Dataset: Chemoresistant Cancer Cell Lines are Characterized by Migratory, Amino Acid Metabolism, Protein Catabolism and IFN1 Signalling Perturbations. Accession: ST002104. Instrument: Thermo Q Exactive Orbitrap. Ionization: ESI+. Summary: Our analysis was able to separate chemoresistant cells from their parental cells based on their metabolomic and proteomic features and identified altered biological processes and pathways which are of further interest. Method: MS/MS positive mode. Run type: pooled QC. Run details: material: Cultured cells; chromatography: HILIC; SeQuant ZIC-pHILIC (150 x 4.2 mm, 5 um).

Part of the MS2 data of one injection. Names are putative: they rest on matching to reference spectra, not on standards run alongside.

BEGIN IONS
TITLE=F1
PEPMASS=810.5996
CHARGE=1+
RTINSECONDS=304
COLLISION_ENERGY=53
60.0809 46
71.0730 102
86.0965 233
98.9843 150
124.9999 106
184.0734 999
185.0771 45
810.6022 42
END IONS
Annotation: Likely formula C46H84NO8P ([M+H]+, ion C46H85NO8P+). Class: Glycerophospholipids. Confidence 0.94.
Annotated peaks: 60.0809: C3H10N+; 86.0965: C5H12N+; 98.9843: H4O4P+; 124.9999: C2H6O4P+; 184.0734: C5H15NO4P+; 810.6022: C46H85NO8P+ (precursor)

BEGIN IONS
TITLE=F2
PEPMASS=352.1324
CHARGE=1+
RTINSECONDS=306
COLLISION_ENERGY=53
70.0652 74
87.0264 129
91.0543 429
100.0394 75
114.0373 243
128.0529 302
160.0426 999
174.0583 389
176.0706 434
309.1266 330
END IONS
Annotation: The ion is C16H22N3O4S+. Confidence 0.99.
Annotated peaks: 70.0652: C4H8N+; 87.0264: C4H7S+; 91.0543: C7H7+; 100.0394: C4H6NO2+; 114.0373: C5H8NS+; 128.0529: C6H10NS+; 160.0426: C6H10NO2S+; 174.0583: C7H12NO2S+; 176.0706: C10H10NO2+; 309.1266: C15H21N2O3S+

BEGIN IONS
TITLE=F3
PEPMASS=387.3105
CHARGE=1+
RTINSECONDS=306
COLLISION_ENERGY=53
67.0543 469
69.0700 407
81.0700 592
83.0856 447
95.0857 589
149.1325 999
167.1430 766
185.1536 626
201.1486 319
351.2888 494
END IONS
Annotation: Likely formula C22H42O5 ([M+H]+, ion C22H43O5+). Confidence 0.87.
Annotated peaks: 67.0543: C5H7+; 69.0700: C5H9+; 81.0700: C6H9+; 83.0856: C6H11+; 95.0857: C7H11+; 149.1325: C11H17+; 167.1430: C11H19O+; 185.1536: C11H21O2+; 201.1486: C11H21O3+; 351.2888: C22H39O3+

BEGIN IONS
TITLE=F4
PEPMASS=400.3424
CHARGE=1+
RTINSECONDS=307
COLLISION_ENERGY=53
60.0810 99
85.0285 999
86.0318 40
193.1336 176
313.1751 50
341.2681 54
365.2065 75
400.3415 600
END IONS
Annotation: Fragments are those of a acylcarnitine. Mass fits CAR 16:0, C23H45NO4, as [M+H]+. Branching and the place of the chain on the backbone are not determined.
Annotated peaks: 60.0810: C3H10N+; 85.0285: C4H5O2+; 341.2681: C20H37O4+; 400.3415: C23H46NO4+ (precursor)

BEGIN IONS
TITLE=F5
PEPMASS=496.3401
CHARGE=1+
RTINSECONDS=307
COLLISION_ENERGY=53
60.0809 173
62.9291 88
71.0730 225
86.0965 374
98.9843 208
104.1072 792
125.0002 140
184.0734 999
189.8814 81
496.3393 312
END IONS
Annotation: Fragments are those of a lysophosphatidylcholine. Mass fits LPC 16:0, C24H50NO7P, as [M+H]+.
Annotated peaks: 60.0809: C3H10N+; 86.0965: C5H12N+; 98.9843: H4O4P+; 104.1072: C5H14NO+; 125.0002: C2H6O4P+; 184.0734: C5H15NO4P+; 496.3393: C24H51NO7P+ (precursor)

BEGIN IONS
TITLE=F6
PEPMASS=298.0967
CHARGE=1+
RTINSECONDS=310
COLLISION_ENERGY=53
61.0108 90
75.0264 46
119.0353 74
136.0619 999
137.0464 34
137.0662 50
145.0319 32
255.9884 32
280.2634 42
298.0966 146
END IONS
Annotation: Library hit: 5'-methylthioadenosine; C11H15N5O3S; [M+H]+; CSCC1OC(n2cnc3c(N)ncnc32)C(O)C1O. No standard was run, so an isomer is possible. Compound class: Nucleosides, nucleotides, and analogues / 5-deoxyribonucleosides.
Annotated peaks: 61.0108: C2H5S+; 75.0264: C3H7S+; 119.0353: C5H3N4+; 136.0619: C5H6N5+ protonated adenine; 137.0464: C5H5N4O+; 298.0966: C11H16N5O3S+ (precursor)

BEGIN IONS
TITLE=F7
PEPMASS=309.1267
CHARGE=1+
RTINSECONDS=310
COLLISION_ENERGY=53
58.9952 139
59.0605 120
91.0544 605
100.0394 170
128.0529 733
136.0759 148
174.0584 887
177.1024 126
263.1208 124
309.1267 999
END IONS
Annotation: The ion is C15H21N2O3S+. Class: Carboxylic acids and derivatives. Confidence 1.00.
Annotated peaks: 58.9952: C2H3S+; 59.0605: C2H7N2+; 91.0544: C7H7+; 100.0394: C4H6NO2+; 128.0529: C6H10NS+; 136.0759: C8H10NO+; 174.0584: C7H12NO2S+; 177.1024: C10H13N2O+; 263.1208: C14H19N2OS+; 309.1267: C15H21N2O3S+ (precursor)

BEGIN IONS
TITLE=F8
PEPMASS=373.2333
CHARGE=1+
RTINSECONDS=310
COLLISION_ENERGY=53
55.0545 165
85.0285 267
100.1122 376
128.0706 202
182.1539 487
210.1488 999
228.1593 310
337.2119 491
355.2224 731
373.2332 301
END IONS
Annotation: The ion is C18H33N2O6+. Confidence 0.98.
Annotated peaks: 55.0545: C4H7+; 85.0285: C4H5O2+; 100.1122: C6H14N+; 128.0706: C6H10NO2+; 182.1539: C11H20NO+; 210.1488: C12H20NO2+; 228.1593: C12H22NO3+; 337.2119: C18H29N2O4+; 355.2224: C18H31N2O5+; 373.2332: C18H33N2O6+ (precursor)

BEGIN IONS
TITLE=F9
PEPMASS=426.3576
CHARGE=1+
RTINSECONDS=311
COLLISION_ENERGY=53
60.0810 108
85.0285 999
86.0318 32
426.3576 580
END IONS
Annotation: The ion is C25H48NO4+. Confidence 1.00.
Annotated peaks: 60.0810: C3H10N+; 85.0285: C4H5O2+; 426.3576: C25H48NO4+ (precursor)

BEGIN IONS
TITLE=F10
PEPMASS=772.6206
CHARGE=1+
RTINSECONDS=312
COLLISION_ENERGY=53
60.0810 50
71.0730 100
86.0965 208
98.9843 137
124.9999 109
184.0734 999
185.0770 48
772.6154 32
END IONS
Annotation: Level 3: PC O-36:2 | C44H86NO7P | [M+H]+.
Annotated peaks: 60.0810: C3H10N+; 86.0965: C5H12N+; 98.9843: H4O4P+; 124.9999: C2H6O4P+; 184.0734: C5H15NO4P+; 772.6154: C44H87NO7P+ (precursor)

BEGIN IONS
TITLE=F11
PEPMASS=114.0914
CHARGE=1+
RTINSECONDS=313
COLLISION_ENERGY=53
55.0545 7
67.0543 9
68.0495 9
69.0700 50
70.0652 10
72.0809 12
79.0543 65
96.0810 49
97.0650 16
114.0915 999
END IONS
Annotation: The ion is C6H12NO+. Possibly formed in the source. Confidence 1.00.
Annotated peaks: 55.0545: C4H7+; 67.0543: C5H7+; 68.0495: C4H6N+; 69.0700: C5H9+; 70.0652: C4H8N+; 72.0809: C4H10N+; 79.0543: C6H7+; 96.0810: C6H10N+; 97.0650: C6H9O+; 114.0915: C6H12NO+ (precursor)

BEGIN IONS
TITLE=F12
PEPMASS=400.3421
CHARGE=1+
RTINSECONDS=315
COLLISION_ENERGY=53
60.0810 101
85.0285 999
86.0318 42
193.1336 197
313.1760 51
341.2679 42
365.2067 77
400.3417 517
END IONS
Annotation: Fragments are those of a acylcarnitine. Mass fits CAR 16:0, C23H45NO4, as [M+H]+.
Annotated peaks: 60.0810: C3H10N+; 85.0285: C4H5O2+; 341.2679: C20H37O4+; 400.3417: C23H46NO4+ (precursor)

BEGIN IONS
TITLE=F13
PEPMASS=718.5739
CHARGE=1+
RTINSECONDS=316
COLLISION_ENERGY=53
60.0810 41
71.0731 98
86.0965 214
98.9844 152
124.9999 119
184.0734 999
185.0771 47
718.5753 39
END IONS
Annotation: Level 3: PC O-32:1 | C40H80NO7P | [M+H]+. Only the total of carbons and double bonds is known.
Annotated peaks: 60.0810: C3H10N+; 86.0965: C5H12N+; 98.9844: H4O4P+; 124.9999: C2H6O4P+; 184.0734: C5H15NO4P+; 718.5753: C40H81NO7P+ (precursor)

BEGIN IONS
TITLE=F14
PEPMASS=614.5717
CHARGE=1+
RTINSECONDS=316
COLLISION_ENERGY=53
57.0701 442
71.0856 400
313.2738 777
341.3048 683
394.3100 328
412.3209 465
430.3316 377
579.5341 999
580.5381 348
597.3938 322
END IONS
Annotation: The ion is C37H76NO5+. Class: Glycerolipids. Confidence 0.98.
Annotated peaks: 57.0701: C4H9+; 71.0856: C5H11+; 313.2738: C19H37O3+; 341.3048: C21H41O3+; 579.5341: C37H71O4+

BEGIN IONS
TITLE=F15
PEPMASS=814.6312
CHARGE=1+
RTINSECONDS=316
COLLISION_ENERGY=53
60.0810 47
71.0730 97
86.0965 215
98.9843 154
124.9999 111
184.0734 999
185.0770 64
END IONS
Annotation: Level 3: PC 38:2 | C46H88NO8P | [M+H]+.
Annotated peaks: 60.0810: C3H10N+; 86.0965: C5H12N+; 98.9843: H4O4P+; 124.9999: C2H6O4P+; 184.0734: C5H15NO4P+

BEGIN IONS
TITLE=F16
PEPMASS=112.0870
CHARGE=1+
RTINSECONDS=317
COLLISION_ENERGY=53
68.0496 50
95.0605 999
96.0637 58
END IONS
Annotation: The ion is C5H10N3+. Confidence 1.00.
Annotated peaks: 68.0496: C4H6N+; 95.0605: C5H7N2+

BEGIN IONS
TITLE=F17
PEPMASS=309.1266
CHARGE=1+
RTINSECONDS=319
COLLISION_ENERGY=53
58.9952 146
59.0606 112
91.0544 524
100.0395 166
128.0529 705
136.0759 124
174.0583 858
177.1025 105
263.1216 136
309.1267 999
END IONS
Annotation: The ion is C15H21N2O3S+. Class: Carboxylic acids and derivatives. Confidence 1.00.
Annotated peaks: 58.9952: C2H3S+; 59.0606: C2H7N2+; 91.0544: C7H7+; 100.0395: C4H6NO2+; 128.0529: C6H10NS+; 136.0759: C8H10NO+; 174.0583: C7H12NO2S+; 177.1025: C10H13N2O+; 263.1216: C14H19N2OS+; 309.1267: C15H21N2O3S+ (precursor)

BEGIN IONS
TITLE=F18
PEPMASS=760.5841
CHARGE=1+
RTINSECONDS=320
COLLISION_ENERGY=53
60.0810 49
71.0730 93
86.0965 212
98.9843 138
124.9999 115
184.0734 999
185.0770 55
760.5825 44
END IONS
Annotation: Lipid: PC 34:1 (C42H82NO8P, [M+H]+). Only the total of carbons and double bonds is known.
Annotated peaks: 60.0810: C3H10N+; 86.0965: C5H12N+; 98.9843: H4O4P+; 124.9999: C2H6O4P+; 184.0734: C5H15NO4P+; 760.5825: C42H83NO8P+ (precursor)

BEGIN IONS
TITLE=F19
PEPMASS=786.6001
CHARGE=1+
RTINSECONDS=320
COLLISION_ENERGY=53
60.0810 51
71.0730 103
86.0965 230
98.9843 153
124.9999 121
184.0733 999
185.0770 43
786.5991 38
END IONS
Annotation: [M+H]+ of PC 36:2, C44H84NO8P (rule-based lipid annotation).
Annotated peaks: 60.0810: C3H10N+; 86.0965: C5H12N+; 98.9843: H4O4P+; 124.9999: C2H6O4P+; 184.0733: C5H15NO4P+; 786.5991: C44H85NO8P+ (precursor)

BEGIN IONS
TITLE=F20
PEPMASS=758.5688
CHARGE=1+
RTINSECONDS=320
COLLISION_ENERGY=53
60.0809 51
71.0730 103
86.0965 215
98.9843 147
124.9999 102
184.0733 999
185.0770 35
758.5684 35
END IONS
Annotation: phosphatidylcholine; PC 34:2; C42H80NO8P; [M+H]+. Sum composition; the individual chains are not resolved.
Annotated peaks: 60.0809: C3H10N+; 86.0965: C5H12N+; 98.9843: H4O4P+; 124.9999: C2H6O4P+; 184.0733: C5H15NO4P+; 758.5684: C42H81NO8P+ (precursor)

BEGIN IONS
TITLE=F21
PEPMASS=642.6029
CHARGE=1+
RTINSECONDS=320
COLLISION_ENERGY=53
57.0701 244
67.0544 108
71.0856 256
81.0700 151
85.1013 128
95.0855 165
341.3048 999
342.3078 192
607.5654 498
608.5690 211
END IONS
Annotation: Level 3: DG 18:0_18:0 | C39H76O5 | [M+NH4]+. The spectrum gives chain length, not branching or attachment site.
Annotated peaks: 57.0701: C4H9+; 67.0544: C5H7+; 71.0856: C5H11+; 81.0700: C6H9+; 85.1013: C6H13+; 95.0855: C7H11+; 341.3048: C21H41O3+; 607.5654: C39H75O4+

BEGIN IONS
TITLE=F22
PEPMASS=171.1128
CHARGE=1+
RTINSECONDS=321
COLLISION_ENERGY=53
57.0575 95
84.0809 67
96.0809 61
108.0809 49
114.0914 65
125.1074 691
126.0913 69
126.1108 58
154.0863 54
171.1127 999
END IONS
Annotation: Likely formula C8H14N2O2 ([M+H]+, ion C8H15N2O2+). Class: Carboxylic acids and derivatives. Confidence 0.83.
Chance of each structure for C8H14N2O2 [M+H]+: CC1=NCCCCC(C(=O)O)N1 (0.05); 2-amino-4-(3,4-dihydro-2H-pyrrol-5-yl)butanoic acid, NC(CCC1=NCCC1)C(=O)O (0.05); not listed (0.90)
Annotated peaks: 84.0809: C5H10N+; 96.0809: C6H10N+; 108.0809: C7H10N+; 114.0914: C6H12NO+; 125.1074: C7H13N2+; 126.0913: C7H12NO+; 154.0863: C8H12NO2+; 171.1127: C8H15N2O2+ (precursor)

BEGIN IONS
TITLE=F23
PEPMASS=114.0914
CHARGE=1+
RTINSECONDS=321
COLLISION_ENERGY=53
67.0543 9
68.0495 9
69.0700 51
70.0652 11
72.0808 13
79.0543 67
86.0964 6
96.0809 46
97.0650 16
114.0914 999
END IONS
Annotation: The ion is C6H12NO+. Possibly formed in the source. Confidence 1.00.
Annotated peaks: 67.0543: C5H7+; 68.0495: C4H6N+; 69.0700: C5H9+; 70.0652: C4H8N+; 72.0808: C4H10N+; 79.0543: C6H7+; 86.0964: C5H12N+; 96.0809: C6H10N+; 97.0650: C6H9O+; 114.0914: C6H12NO+ (precursor)

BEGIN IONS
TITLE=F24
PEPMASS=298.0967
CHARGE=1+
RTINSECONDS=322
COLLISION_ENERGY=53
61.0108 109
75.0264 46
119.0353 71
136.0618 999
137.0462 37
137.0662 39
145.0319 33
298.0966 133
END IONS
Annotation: Level 2: 5'-methylthioadenosine | C11H15N5O3S | [M+H]+ | CSCC1OC(n2cnc3c(N)ncnc32)C(O)C1O. (5-deoxyribonucleosides).
Annotated peaks: 61.0108: C2H5S+; 75.0264: C3H7S+; 119.0353: C5H3N4+; 136.0618: C5H6N5+ protonated adenine; 137.0462: C5H5N4O+; 298.0966: C11H16N5O3S+ (precursor)

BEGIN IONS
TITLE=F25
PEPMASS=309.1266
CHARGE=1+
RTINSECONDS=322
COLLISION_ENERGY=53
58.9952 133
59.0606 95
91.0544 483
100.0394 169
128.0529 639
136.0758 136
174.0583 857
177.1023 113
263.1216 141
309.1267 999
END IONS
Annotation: The ion is C15H21N2O3S+. Class: Carboxylic acids and derivatives. Confidence 1.00.
Annotated peaks: 58.9952: C2H3S+; 59.0606: C2H7N2+; 91.0544: C7H7+; 100.0394: C4H6NO2+; 128.0529: C6H10NS+; 136.0758: C8H10NO+; 174.0583: C7H12NO2S+; 177.1023: C10H13N2O+; 263.1216: C14H19N2OS+; 309.1267: C15H21N2O3S+ (precursor)

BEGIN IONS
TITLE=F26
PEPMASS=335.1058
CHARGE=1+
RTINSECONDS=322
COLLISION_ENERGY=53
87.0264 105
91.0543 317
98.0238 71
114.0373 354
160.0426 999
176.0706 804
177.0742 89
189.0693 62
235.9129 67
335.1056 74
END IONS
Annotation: C16H18N2O4S, seen as [M+H]+. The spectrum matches Penicillin G, CC1(C)SC2C(NC(=O)Cc3ccccc3)C(=O)N2C1C(=O)O (MSI level 2). Regioisomers cannot be ruled out by MS2.
Annotated peaks: 87.0264: C4H7S+; 91.0543: C7H7+ benzyl/tropylium; 98.0238: C4H4NO2+; 114.0373: C5H8NS+; 160.0426: C6H10NO2S+; 176.0706: C10H10NO2+; 335.1056: C16H19N2O4S+ (precursor)

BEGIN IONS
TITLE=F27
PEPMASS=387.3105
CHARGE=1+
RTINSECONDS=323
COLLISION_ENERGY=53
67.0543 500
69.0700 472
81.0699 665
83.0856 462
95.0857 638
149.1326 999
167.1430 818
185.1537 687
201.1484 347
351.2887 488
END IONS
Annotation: Likely formula C22H42O5 ([M+H]+, ion C22H43O5+). Confidence 0.87.
Annotated peaks: 67.0543: C5H7+; 69.0700: C5H9+; 81.0699: C6H9+; 83.0856: C6H11+; 95.0857: C7H11+; 149.1326: C11H17+; 167.1430: C11H19O+; 185.1537: C11H21O2+; 201.1484: C11H21O3+; 351.2887: C22H39O3+

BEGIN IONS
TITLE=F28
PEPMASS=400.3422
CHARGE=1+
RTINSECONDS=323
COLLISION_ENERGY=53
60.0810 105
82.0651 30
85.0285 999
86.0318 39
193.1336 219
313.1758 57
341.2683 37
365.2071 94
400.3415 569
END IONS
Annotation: [M+H]+ of CAR 16:0, C23H45NO4 (rule-based lipid annotation).
Annotated peaks: 60.0810: C3H10N+; 85.0285: C4H5O2+; 400.3415: C23H46NO4+ (precursor)

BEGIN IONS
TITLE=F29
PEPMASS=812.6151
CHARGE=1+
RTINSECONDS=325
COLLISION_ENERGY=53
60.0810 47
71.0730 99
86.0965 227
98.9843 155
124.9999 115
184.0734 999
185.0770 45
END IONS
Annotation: PC 38:3, C46H86NO8P, [M+H]+; phosphatidylcholine by its class-specific fragments. Only the total of carbons and double bonds is known.
Annotated peaks: 60.0810: C3H10N+; 86.0965: C5H12N+; 98.9843: H4O4P+; 124.9999: C2H6O4P+; 184.0734: C5H15NO4P+

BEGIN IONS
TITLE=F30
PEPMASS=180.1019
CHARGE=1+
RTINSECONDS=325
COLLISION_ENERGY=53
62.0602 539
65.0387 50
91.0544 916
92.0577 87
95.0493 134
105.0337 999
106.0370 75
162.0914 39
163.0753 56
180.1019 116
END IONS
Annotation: Likely formula C10H13NO2 ([M+H]+, ion C10H14NO2+). Confidence 1.00.
Chance of each structure for C10H13NO2 [M+H]+: 2-aminoethyl 2-phenylacetate, NCCOC(=O)Cc1ccccc1 (0.14); N-(2-hydroxyethyl)-2-phenylacetamide, O=C(Cc1ccccc1)NCCO (0.04); not listed (0.82)
Annotated peaks: 62.0602: C2H8NO+; 65.0387: C5H5+; 91.0544: C7H7+; 95.0493: C6H7O+; 105.0337: C7H5O+; 163.0753: C10H11O2+; 180.1019: C10H14NO2+ (precursor)
